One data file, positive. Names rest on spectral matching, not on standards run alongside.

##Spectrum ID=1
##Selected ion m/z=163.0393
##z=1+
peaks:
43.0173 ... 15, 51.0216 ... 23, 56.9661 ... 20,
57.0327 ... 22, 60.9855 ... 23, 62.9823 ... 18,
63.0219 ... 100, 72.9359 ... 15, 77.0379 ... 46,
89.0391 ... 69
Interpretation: Ion formula C9H7O3+; adduct and structure open. Possibly formed in the source. tR 1.2 min.
Annotated peaks: 43.0173 = C2H3O+ loss of C7H4O2 | 51.0216 = C4H3+ loss of C5H4O3 | 63.0219 = C5H3+ loss of C4H4O3 | 77.0379 = C6H5+ loss of C3H2O3 | 89.0391 = C7H5+ loss of C2H2O3

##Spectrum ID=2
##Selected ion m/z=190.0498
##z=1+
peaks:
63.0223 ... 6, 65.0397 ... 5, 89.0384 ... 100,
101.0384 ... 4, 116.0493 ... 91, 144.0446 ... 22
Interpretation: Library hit: Kynurenic acid; C10H7NO3; [M+H]+; O=C(O)c1cc(=O)c2ccccc2[nH]1. (Organoheterocyclic compounds > Quinolines and derivatives). tR 1.2 min.
Annotated peaks: 63.0223 = C5H3+ loss of C5H5NO3 | 89.0384 = C7H5+ loss of C3H3NO3 | 101.0384 = C8H5+ loss of C2H3NO3 | 116.0493 = C8H6N+ loss of C2H2O3 | 144.0446 = C9H6NO+ loss of CH2O2

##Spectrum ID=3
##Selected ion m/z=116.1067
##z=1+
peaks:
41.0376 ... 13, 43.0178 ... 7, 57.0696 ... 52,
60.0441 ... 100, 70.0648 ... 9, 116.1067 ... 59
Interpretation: Ion formula C6H14NO+; adduct and structure open. Likely class: Carboxylic acids and derivatives. tR 1.2 min.
Annotated peaks: 41.0376 = C3H5+ loss of C3H9NO | 43.0178 = C2H3O+ loss of C4H11N | 57.0696 = C4H9+ loss of C2H5NO | 60.0441 = C2H6NO+ loss of C4H8 | 70.0648 = C4H8N+ loss of C2H6O | 116.1067 = C6H14NO+ (precursor)

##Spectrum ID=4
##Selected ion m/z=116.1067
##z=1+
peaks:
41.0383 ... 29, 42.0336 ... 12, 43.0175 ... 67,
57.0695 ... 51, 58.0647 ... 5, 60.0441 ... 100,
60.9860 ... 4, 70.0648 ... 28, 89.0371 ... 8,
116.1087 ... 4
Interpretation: Ion formula C6H14NO+; adduct and structure open. tR 1.2 min.
Annotated peaks: 41.0383 = C3H5+ loss of C3H9NO | 42.0336 = C2H4N+ loss of C4H10O | 43.0175 = C2H3O+ loss of C4H11N | 57.0695 = C4H9+ loss of C2H5NO | 58.0647 = C3H8N+ loss of C3H6O | 60.0441 = C2H6NO+ loss of C4H8 | 70.0648 = C4H8N+ loss of C2H6O

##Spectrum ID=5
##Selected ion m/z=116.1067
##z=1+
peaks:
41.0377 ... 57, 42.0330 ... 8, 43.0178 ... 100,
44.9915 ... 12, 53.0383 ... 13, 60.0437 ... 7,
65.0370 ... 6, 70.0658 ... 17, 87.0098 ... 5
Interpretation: Ion formula C6H14NO+; adduct and structure open. tR 1.2 min.
Annotated peaks: 41.0377 = C3H5+ loss of C3H9NO | 42.0330 = C2H4N+ loss of C4H10O | 43.0178 = C2H3O+ loss of C4H11N | 53.0383 = C4H5+ loss of C2H9NO | 60.0437 = C2H6NO+ loss of C4H8 | 70.0658 = C4H8N+ loss of C2H6O

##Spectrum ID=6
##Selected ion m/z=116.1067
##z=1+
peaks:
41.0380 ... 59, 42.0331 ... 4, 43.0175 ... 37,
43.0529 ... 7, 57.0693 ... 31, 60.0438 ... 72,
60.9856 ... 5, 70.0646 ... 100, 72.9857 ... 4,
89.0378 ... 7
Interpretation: Ion formula C6H14NO+; adduct and structure open. tR 1.2 min.
Annotated peaks: 41.0380 = C3H5+ loss of C3H9NO | 42.0331 = C2H4N+ loss of C4H10O | 43.0175 = C2H3O+ loss of C4H11N | 43.0529 = C3H7+ loss of C3H7NO | 57.0693 = C4H9+ loss of C2H5NO | 60.0438 = C2H6NO+ loss of C4H8 | 70.0646 = C4H8N+ loss of C2H6O

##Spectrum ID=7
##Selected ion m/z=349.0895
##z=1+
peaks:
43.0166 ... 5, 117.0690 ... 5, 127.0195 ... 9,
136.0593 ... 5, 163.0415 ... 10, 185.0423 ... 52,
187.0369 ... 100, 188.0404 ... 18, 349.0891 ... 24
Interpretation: C15H18NaO8+; most likely C15H18O8 as [M+Na]+. No structure assigned. tR 1.2 min.
Annotated peaks: 43.0166 = C2H3O+ | 117.0690 = C9H9+ | 185.0423 = C6H10NaO5+ loss of C9H8O3 | 187.0369 = C9H8NaO3+ loss of C6H10O5 | 349.0891 = C15H18NaO8+ (precursor)
Candidates for C15H18O8 [M+Na]+, with the chance of each: O=C(C=Cc1ccccc1O)OC1OC(CO)C(O)C(O)C1O: 0.08 | O=C(O)C=Cc1ccccc1OC1OC(CO)C(O)C(O)C1O: 0.05 | O=C(O)C=Cc1ccc(OC2OC(CO)C(O)C(O)C2O)cc1: 0.05 | Coumaroyl Hexoside, O=C(C=Cc1ccc(O)cc1)OC1OC(CO)C(O)C(O)C1O: 0.05 | none of these: 0.77

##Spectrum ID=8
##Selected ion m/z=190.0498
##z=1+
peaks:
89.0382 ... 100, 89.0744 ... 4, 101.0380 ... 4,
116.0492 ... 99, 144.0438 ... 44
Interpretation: [M+H]+ of Kynurenic acid (C10H7NO3); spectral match. O=C(O)c1cc(=O)c2ccccc2[nH]1. Belongs to Organoheterocyclic compounds / Quinolines and derivatives. tR 1.3 min.
Annotated peaks: 89.0382 = C7H5+ loss of C3H3NO3 | 101.0380 = C8H5+ loss of C2H3NO3 | 116.0492 = C8H6N+ loss of C2H2O3 | 144.0438 = C9H6NO+ loss of CH2O2

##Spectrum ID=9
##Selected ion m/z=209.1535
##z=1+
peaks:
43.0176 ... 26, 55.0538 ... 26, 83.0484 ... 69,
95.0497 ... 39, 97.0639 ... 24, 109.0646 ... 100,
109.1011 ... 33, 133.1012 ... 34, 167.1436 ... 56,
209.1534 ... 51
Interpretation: Ion formula C13H21O2+; adduct and structure open. tR 1.3 min.
Annotated peaks: 43.0176 = C2H3O+ loss of C11H18O | 55.0538 = C4H7+ loss of C9H14O2 | 83.0484 = C5H7O+ loss of C8H14O | 95.0497 = C6H7O+ loss of C7H14O | 97.0639 = C6H9O+ loss of C7H12O | 109.0646 = C7H9O+ loss of C6H12O | 109.1011 = C8H13+ loss of C5H8O2 | 133.1012 = C10H13+ loss of C3H8O2 | 167.1436 = C11H19O+ loss of C2H2O | 209.1534 = C13H21O2+ (precursor)

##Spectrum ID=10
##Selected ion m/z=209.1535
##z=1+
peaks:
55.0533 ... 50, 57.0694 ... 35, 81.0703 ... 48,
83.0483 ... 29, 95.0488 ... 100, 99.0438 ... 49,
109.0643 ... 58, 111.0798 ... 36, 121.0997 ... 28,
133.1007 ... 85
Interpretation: C13H21O2+; most likely C13H20O2 as [M+H]+. No structure assigned. tR 1.3 min.
Annotated peaks: 55.0533 = C4H7+ loss of C9H14O2 | 57.0694 = C4H9+ loss of C9H12O2 | 81.0703 = C6H9+ loss of C7H12O2 | 83.0483 = C5H7O+ loss of C8H14O | 95.0488 = C6H7O+ loss of C7H14O | 99.0438 = C5H7O2+ loss of C8H14 | 109.0643 = C7H9O+ loss of C6H12O | 111.0798 = C7H11O+ loss of C6H10O | 121.0997 = C9H13+ loss of C4H8O2 | 133.1007 = C10H13+ loss of C3H8O2
Candidates for C13H20O2 [M+H]+, with the chance of each: CC(=O)C=CC12OC1(C)CCCC2(C)C: 0.34 | none of these: 0.66

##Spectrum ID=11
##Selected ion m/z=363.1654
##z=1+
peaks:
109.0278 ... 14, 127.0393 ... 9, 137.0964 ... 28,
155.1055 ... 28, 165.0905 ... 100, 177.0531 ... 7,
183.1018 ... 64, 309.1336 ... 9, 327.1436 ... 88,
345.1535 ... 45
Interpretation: Ion formula C16H27O9+; adduct and structure open. tR 1.4 min.
Annotated peaks: 109.0278 = C6H5O2+ | 127.0393 = C6H7O3+ | 137.0964 = C9H13O+ | 155.1055 = C9H15O2+ | 165.0905 = C10H13O2+ loss of C6H14O7 | 177.0531 = C10H9O3+ loss of C6H18O6 | 183.1018 = C10H15O3+ loss of C6H12O6 | 309.1336 = C16H21O6+ loss of 3 H2O | 327.1436 = C16H23O7+ loss of 2 H2O | 345.1535 = C16H25O8+ loss of H2O

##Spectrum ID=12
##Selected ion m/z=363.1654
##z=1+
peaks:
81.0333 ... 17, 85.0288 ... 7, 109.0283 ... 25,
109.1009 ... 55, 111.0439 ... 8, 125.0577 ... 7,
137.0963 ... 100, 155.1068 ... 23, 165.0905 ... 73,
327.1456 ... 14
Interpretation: C16H27O9+; most likely C16H26O9 as [M+H]+. No structure assigned. tR 1.4 min.
Annotated peaks: 81.0333 = C5H5O+ | 85.0288 = C4H5O2+ | 109.0283 = C6H5O2+ | 109.1009 = C8H13+ | 111.0439 = C6H7O2+ | 137.0963 = C9H13O+ | 155.1068 = C9H15O2+ | 165.0905 = C10H13O2+ loss of C6H14O7

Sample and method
Organism or sample type: Thapsia garganica
Preparation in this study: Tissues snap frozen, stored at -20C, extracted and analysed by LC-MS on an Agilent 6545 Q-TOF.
Data set: Thapsia Chemical Defense
